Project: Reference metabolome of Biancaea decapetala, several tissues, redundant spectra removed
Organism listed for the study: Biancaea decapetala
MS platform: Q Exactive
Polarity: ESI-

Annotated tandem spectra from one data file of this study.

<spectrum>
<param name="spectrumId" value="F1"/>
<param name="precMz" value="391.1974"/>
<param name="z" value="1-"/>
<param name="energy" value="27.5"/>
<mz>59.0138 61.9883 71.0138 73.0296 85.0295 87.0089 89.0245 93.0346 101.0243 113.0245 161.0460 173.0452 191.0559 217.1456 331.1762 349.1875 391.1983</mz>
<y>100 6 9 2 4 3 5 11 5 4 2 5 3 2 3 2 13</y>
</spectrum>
Ion formula C18H31O9-; adduct and structure open. Likely class: Fatty Acyls.
Peak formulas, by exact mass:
- 391.1983: C18H31O9- (precursor)
- 173.0452: C7H9O5-
- 101.0243: C4H5O3-
- 93.0346: C6H5O-
- 89.0245: C3H5O3-
- 71.0138: C3H3O2-
- 59.0138: C2H3O2-

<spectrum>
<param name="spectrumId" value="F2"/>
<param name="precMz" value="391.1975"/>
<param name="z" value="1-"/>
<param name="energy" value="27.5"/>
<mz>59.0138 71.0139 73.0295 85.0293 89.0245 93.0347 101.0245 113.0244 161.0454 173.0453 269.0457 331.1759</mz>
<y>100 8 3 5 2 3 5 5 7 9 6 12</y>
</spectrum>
Ion formula C18H31O9-; adduct and structure open. Likely class: Fatty Acyls.
Peak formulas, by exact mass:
- 331.1759: C16H27O7-
- 173.0453: C7H9O5-
- 161.0454: C6H9O5-
- 113.0244: C5H5O3-
- 101.0245: C4H5O3-
- 85.0293: C4H5O2-
- 71.0139: C3H3O2-
- 59.0138: C2H3O2-

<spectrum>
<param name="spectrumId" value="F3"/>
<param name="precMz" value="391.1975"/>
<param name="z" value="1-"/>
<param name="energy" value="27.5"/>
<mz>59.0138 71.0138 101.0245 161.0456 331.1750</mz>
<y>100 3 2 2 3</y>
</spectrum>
Ion formula C18H31O9-; adduct and structure open. Likely class: Fatty Acyls.
Peak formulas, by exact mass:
- 59.0138: C2H3O2-

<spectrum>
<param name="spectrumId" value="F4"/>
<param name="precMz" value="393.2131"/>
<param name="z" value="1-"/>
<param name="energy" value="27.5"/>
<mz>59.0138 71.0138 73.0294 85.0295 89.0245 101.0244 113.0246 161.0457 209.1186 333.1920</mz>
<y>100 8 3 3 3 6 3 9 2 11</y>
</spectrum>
Ion formula C18H33O9-; adduct and structure open. Likely class: Fatty Acyls.
Peak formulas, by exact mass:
- 333.1920: C16H29O7-
- 161.0457: C6H9O5-
- 101.0244: C4H5O3-
- 71.0138: C3H3O2-
- 59.0138: C2H3O2-

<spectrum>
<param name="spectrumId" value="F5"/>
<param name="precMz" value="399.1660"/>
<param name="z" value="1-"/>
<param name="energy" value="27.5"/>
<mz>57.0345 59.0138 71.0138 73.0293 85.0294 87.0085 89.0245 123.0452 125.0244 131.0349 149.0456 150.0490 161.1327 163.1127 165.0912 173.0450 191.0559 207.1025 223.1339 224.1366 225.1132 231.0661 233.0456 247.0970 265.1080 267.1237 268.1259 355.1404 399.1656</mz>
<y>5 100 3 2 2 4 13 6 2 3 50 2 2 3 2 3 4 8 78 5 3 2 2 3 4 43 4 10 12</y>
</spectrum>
Likely formula C19H28O9 ([M-H]-, ion C19H27O9-).
Peak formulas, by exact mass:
- 399.1656: C19H27O9- (precursor)
- 355.1404: C17H23O8-
- 267.1237: C14H19O5-
- 265.1080: C14H17O5-
- 223.1339: C13H19O3-
- 207.1025: C12H15O3-
- 149.0456: C5H9O5-
- 123.0452: C7H7O2-
- 89.0245: C3H5O3-
- 59.0138: C2H3O2-
- 57.0345: C3H5O-

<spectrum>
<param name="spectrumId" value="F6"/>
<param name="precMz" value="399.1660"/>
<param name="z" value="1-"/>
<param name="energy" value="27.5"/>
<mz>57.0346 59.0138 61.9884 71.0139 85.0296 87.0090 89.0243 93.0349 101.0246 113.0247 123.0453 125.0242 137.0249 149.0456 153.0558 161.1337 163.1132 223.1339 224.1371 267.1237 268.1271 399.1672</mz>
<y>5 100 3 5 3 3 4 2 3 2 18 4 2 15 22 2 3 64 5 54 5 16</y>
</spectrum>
Likely formula C19H28O9 ([M-H]-, ion C19H27O9-).
Peak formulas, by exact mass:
- 399.1672: C19H27O9- (precursor)
- 267.1237: C14H19O5-
- 223.1339: C13H19O3-
- 153.0558: C8H9O3-
- 149.0456: C5H9O5-
- 123.0453: C7H7O2-
- 89.0243: C3H5O3-
- 71.0139: C3H3O2-
- 59.0138: C2H3O2-
- 57.0346: C3H5O-

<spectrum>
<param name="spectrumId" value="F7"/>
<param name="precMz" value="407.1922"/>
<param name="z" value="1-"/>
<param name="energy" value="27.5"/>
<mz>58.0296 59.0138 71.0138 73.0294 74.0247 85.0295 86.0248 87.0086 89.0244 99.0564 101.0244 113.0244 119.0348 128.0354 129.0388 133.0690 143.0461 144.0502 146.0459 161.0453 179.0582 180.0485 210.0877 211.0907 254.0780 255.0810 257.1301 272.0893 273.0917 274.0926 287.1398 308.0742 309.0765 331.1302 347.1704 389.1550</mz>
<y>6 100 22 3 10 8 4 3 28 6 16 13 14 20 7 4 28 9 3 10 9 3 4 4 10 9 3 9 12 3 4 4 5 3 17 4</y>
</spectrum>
Ion formula C18H31O10-; adduct and structure open.
Peak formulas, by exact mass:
- 161.0453: C6H9O5-
- 119.0348: C4H7O4-
- 113.0244: C5H5O3-
- 101.0244: C4H5O3-
- 89.0244: C3H5O3-
- 85.0295: C4H5O2-
- 71.0138: C3H3O2-
- 59.0138: C2H3O2-

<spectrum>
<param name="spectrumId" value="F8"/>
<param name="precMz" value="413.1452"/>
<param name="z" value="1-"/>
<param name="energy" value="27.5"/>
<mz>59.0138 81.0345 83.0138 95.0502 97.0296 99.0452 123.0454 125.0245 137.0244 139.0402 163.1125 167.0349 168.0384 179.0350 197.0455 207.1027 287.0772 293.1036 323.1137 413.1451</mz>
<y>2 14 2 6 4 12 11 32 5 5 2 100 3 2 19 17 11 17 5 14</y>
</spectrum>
Likely formula C19H26O10 ([M-H]-, ion C19H25O10-).
Peak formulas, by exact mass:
- 413.1451: C19H25O10- (precursor)
- 323.1137: C16H19O7-
- 293.1036: C15H17O6-
- 287.0772: C12H15O8-
- 207.1027: C12H15O3-
- 197.0455: C9H9O5-
- 167.0349: C8H7O4-
- 139.0402: C7H7O3-
- 137.0244: C7H5O3-
- 125.0245: C6H5O3-
- 123.0454: C7H7O2-
- 99.0452: C5H7O2-
- 95.0502: C6H7O-
- 81.0345: C5H5O-

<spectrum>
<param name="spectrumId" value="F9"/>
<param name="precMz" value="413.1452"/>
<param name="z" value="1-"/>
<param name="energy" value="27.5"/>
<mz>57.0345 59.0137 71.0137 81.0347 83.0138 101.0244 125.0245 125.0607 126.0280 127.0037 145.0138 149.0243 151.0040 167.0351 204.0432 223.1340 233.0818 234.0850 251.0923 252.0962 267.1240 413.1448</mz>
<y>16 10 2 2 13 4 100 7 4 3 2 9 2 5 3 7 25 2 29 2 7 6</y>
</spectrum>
Likely formula C19H26O10 ([M-H]-, ion C19H25O10-).
Peak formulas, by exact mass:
- 413.1448: C19H25O10- (precursor)
- 267.1240: C14H19O5-
- 251.0923: C13H15O5-
- 233.0818: C13H13O4-
- 223.1340: C13H19O3-
- 167.0351: C8H7O4-
- 149.0243: C8H5O3-
- 125.0607: C7H9O2-
- 125.0245: C6H5O3-
- 83.0138: C4H3O2-
- 59.0137: C2H3O2-
- 57.0345: C3H5O-

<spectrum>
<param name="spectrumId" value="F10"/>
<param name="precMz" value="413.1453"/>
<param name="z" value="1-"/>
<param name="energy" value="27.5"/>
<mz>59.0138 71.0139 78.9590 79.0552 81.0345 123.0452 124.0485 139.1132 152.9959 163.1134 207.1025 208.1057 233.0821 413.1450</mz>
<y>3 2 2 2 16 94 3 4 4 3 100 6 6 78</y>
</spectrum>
Likely formula C19H26O10 ([M-H]-, ion C19H25O10-).
Peak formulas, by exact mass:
- 413.1450: C19H25O10- (precursor)
- 233.0821: C13H13O4-
- 207.1025: C12H15O3-
- 123.0452: C7H7O2-
- 81.0345: C5H5O-

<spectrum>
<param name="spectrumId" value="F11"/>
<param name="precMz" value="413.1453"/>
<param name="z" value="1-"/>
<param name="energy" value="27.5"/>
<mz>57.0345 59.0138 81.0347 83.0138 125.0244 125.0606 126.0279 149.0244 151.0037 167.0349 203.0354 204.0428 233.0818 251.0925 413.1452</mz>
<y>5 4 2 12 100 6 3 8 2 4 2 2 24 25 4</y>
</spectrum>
Likely formula C19H26O10 ([M-H]-, ion C19H25O10-).
Peak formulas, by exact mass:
- 413.1452: C19H25O10- (precursor)
- 251.0925: C13H15O5-
- 233.0818: C13H13O4-
- 167.0349: C8H7O4-
- 149.0244: C8H5O3-
- 125.0606: C7H9O2-
- 125.0244: C6H5O3-
- 83.0138: C4H3O2-
- 57.0345: C3H5O-

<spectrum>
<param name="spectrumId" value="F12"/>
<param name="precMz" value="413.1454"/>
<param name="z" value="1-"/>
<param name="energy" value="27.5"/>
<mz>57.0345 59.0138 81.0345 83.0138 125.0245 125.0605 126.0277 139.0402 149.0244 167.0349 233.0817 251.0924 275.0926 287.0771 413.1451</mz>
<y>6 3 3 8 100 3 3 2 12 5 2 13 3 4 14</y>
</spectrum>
Likely formula C19H26O10 ([M-H]-, ion C19H25O10-).
Peak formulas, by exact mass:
- 413.1451: C19H25O10- (precursor)
- 251.0924: C13H15O5-
- 167.0349: C8H7O4-
- 149.0244: C8H5O3-
- 125.0245: C6H5O3-
- 83.0138: C4H3O2-
- 57.0345: C3H5O-

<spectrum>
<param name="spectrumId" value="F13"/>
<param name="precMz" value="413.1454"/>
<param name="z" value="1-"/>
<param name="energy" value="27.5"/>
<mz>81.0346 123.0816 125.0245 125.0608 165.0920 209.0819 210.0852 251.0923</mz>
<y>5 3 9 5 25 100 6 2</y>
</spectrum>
Likely formula C19H26O10 ([M-H]-, ion C19H25O10-). Likely class: Organooxygen compounds.
Peak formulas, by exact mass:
- 209.0819: C11H13O4-
- 165.0920: C10H13O2-
- 125.0608: C7H9O2-
- 125.0245: C6H5O3-
- 81.0346: C5H5O-

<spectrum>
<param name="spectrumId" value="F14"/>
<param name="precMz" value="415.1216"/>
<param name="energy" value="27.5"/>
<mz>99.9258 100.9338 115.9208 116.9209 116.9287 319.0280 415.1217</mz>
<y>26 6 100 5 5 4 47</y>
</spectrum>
No annotation.

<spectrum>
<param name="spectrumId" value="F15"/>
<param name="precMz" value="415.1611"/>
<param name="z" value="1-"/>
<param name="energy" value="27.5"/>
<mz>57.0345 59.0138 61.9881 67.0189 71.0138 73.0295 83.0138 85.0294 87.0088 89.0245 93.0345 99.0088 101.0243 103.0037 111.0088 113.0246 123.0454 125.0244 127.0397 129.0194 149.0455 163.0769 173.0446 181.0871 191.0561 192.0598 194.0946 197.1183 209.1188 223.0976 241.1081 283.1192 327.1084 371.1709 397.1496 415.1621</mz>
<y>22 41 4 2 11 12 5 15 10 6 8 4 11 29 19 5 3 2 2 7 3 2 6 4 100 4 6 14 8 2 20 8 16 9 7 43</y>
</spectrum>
Likely formula C19H28O10 ([M-H]-, ion C19H27O10-).
Peak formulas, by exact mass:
- 415.1621: C19H27O10- (precursor)
- 371.1709: C18H27O8-
- 327.1084: C15H19O8-
- 283.1192: C14H19O6-
- 241.1081: C12H17O5-
- 209.1188: C12H17O3-
- 197.1183: C11H17O3-
- 191.0561: C7H11O6-
- 129.0194: C5H5O4-
- 113.0246: C5H5O3-
- 111.0088: C5H3O3-
- 103.0037: C3H3O4-
- 101.0243: C4H5O3-
- 99.0088: C4H3O3-
- 93.0345: C6H5O-
- 89.0245: C3H5O3-
- 87.0088: C3H3O3-
- 85.0294: C4H5O2-
- 83.0138: C4H3O2-
- 73.0295: C3H5O2-
- 71.0138: C3H3O2-
- 59.0138: C2H3O2-
- 57.0345: C3H5O-

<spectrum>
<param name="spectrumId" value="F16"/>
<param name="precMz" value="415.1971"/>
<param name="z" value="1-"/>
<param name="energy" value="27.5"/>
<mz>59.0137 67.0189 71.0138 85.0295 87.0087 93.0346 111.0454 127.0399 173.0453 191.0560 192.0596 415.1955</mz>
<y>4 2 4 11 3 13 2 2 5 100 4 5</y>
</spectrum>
Best ion formula, uncertain: C20H31O9-.
Peak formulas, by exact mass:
- 415.1955: C20H31O9- (precursor)
- 191.0560: C7H11O6-
- 173.0453: C7H9O5-
- 93.0346: C6H5O-
- 85.0295: C4H5O2-

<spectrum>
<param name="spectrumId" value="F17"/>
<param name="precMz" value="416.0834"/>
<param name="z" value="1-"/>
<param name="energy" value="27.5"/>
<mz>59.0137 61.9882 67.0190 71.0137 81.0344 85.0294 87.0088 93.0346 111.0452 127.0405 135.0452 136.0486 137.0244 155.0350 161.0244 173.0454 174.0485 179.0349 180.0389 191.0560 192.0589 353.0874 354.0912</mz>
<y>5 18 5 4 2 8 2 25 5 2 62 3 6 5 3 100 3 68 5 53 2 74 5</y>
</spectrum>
Ion formula C16H18NO12-; adduct and structure open.
Peak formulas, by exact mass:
- 191.0560: C7H11O6-
- 179.0349: C9H7O4-
- 173.0454: C7H9O5-
- 155.0350: C7H7O4-
- 137.0244: C7H5O3-
- 135.0452: C8H7O2-
- 111.0452: C6H7O2-
- 93.0346: C6H5O-
- 85.0294: C4H5O2-
- 71.0137: C3H3O2-
- 67.0190: C4H3O-
- 59.0137: C2H3O2-

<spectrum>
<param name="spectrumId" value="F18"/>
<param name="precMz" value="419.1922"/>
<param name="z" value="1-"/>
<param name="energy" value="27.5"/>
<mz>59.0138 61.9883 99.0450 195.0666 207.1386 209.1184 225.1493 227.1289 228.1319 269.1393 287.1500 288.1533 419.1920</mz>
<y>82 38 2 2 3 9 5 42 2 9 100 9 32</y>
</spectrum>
Ion formula C19H31O10-; adduct and structure open.
Peak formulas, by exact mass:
- 419.1920: C19H31O10- (precursor)
- 287.1500: C14H23O6-
- 269.1393: C14H21O5-
- 227.1289: C12H19O4-
- 225.1493: C13H21O3-
- 209.1184: C12H17O3-
- 59.0138: C2H3O2-
